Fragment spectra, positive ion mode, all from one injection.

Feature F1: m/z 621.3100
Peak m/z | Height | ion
621.3096 | 100 | C33H51O7P2+ (precursor)
509.1833 | 39 | C25H35O7P2+
271.2054 | 29 | C19H27O+
279.1141 | 25 | 
433.1531 | 24 | C19H31O7P2+
453.1220 | 18 | C21H27O7P2+
335.1765 | 17 | 
223.0516 | 16 | 
215.1429 | 15 | C15H19O+
415.1817 | 7 | C20H33O5P2+
377.0914 | 6 | C15H23O7P2+
243.1740 | 5 | C17H23O+
213.1636 | 5 | C16H21+
565.3018 | 4 | 
159.0804 | 4 | C11H11O+
565.2297 | 4 | 
193.0409 | 3 | 
241.1953 | 3 | C18H25+
147.1168 | 3 | C11H15+
397.0597 | 2 | C17H19O7P2+
297.1249 | 2 | 
244.9974 | 2 | C5H11O7P2+
ID: Likely formula C33H50O7P2 ([M+H]+, ion C33H51O7P2+). Likely class: Benzene and substituted derivatives. RT = 12.7 min.
Candidates for C33H50O7P2 [M+H]+, with the chance of each: CC(C)(C)c1ccc(OP2OCC3(CO2)COP(=O)(Oc2ccc(C(C)(C)C)cc2C(C)(C)C)OC3)c(C(C)(C)C)c1 (0.30) | CC(C)(C)c1ccc(OP2(=O)OCC3(CO2)COP(=O)(c2ccc(C(C)(C)C)cc2C(C)(C)C)OC3)c(C(C)(C)C)c1 (in silico) (0.04) | other (0.66)

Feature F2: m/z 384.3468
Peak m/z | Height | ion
384.3471 | 100 | C23H46NO3+ (precursor)
156.1383 | 79 | C9H18NO+
269.2476 | 26 | C17H33O2+
174.1490 | 5 | C9H20NO2+
ID: Likely formula C23H45NO3 ([M+H]+, ion C23H46NO3+). RT = 13.1 min

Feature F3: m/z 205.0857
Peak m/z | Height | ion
205.0860 | 100 | C12H13O3+ (precursor)
177.0907 | 8 | C11H13O2+ (loss of CO)
159.1167 | 6 | 
159.0807 | 5 | C11H11O+ (loss of CH2O2)
187.1112 | 4 | 
187.0736 | 4 | 
135.0815 | 4 | C9H11O+ (loss of C3H2O2)
145.1013 | 3 | 
145.0654 | 3 | C10H9O+ (loss of C2H4O2)
149.1325 | 2 | 
147.9057 | 2 | 
138.8807 | 2 | 
149.0957 | 2 | C10H13O+ (loss of C2O2)
173.9930 | 2 | 
153.0006 | 2 | 
ID: Composition C12H13O3+; not identified further. RT = 14.2 min

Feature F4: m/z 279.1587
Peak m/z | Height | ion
149.0233 | 100 | C8H5O3+
279.1549 | 3 | 
251.8374 | 1 | 
169.8302 | 1 | 
230.7544 | 1 | 
109.0985 | 1 | 
171.8857 | 1 | 
154.8050 | 1 | 
ID: Likely formula C16H22O4 ([M+H]+, ion C16H23O4+). Likely class: Benzene and substituted derivatives. RT = 14.6 min.
Candidates for C16H22O4 [M+H]+, with the chance of each: Dibutyl phthalate, CCCCOC(=O)c1ccccc1C(=O)OCCCC (0.30) | Octyl hydrogen phthalate, CCCCCCCCOC(=O)c1ccccc1C(=O)O (0.05) | Diisobutyl phthalate, CC(C)COC(=O)c1ccccc1C(=O)OCC(C)C (0.05) | other (0.60)

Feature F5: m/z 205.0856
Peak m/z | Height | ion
205.0859 | 100 | C12H13O3+ (precursor)
177.0912 | 6 | C11H13O2+ (loss of CO)
187.0744 | 5 | C12H11O2+ (loss of H2O)
163.0758 | 4 | C10H11O2+ (loss of C2H2O)
163.1118 | 4 | 
159.1168 | 4 | 
187.1104 | 3 | 
145.0661 | 3 | C10H9O+ (loss of C2H4O2)
159.0809 | 2 | C11H11O+ (loss of CH2O2)
135.0812 | 2 | C9H11O+ (loss of C3H2O2)
ID: Tentative composition C12H13O3+. RT = 14.9 min

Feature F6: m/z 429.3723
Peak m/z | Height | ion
165.0910 | 100 | C10H13O2+
429.3726 | 54 | C29H49O2+ (precursor)
163.1118 | 18 | C11H15O+
205.1223 | 13 | C13H17O2+
191.1067 | 10 | C12H15O2+
219.1380 | 10 | C14H19O2+
177.0909 | 9 | C11H13O2+
233.1536 | 6 | C15H21O2+
149.0961 | 6 | C10H13O+
371.1632 | 6 | 
401.3410 | 5 | C27H45O2+ (loss of C2H4)
175.1119 | 5 | C12H15O+
411.3620 | 4 | C29H47O+ (loss of H2O)
289.2164 | 4 | C19H29O2+
303.2313 | 4 | C20H31O2+
201.1278 | 4 | 
275.2007 | 4 | 
247.1691 | 4 | 
317.2477 | 3 | 
98.9840 | 3 | 
373.3124 | 3 | 
261.1847 | 3 | 
ID: Composition C29H49O2+; not identified further. Likely class: Prenol lipids. RT = 15.9 min.
Candidates for C29H48O2 [M+H]+, with the chance of each: Cc1c(C)c2c(c(C)c1O)C=CC(C)(CCCC(C)CCCC(C)CCCC(C)C)O2 (0.27) | C=C(C)C(CCC(C)CCCC(C)C)CCC1(C)CCc2c(C)c(O)c(C)c(C)c2O1 (0.04) | other (0.69)

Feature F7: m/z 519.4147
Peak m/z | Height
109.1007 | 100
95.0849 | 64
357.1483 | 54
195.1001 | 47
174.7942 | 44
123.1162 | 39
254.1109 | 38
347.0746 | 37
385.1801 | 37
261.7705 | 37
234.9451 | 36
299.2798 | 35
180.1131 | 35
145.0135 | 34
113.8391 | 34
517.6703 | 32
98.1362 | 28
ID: No confident match or formula. RT = 17.8 min

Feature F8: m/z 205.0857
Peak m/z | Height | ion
205.0861 | 100 | C12H13O3+ (precursor)
177.0918 | 7 | C11H13O2+ (loss of CO)
163.1136 | 5 | 
187.0739 | 5 | C12H11O2+ (loss of H2O)
163.0753 | 5 | C10H11O2+ (loss of C2H2O)
159.0809 | 4 | C11H11O+ (loss of CH2O2)
90.0137 | 3 | 
189.8059 | 3 | 
189.9501 | 3 | 
156.9543 | 2 | 
ID: Composition C12H13O3+; not identified further. RT = 18.3 min

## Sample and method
Organism or sample type: Homo sapiens
MS platform: LTQ Velos ETD
Preparation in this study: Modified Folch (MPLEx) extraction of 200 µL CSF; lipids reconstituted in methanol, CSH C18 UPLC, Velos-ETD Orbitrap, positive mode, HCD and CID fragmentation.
Material: cerebrospinal fluid
Method: lipidomics LC-MS/MS positive mode
Clinical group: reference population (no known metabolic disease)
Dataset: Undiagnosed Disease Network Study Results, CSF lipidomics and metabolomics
Tags: metabolomics, lipidomics, rare disease, undiagnosed diseases, cerebrospinal fluid
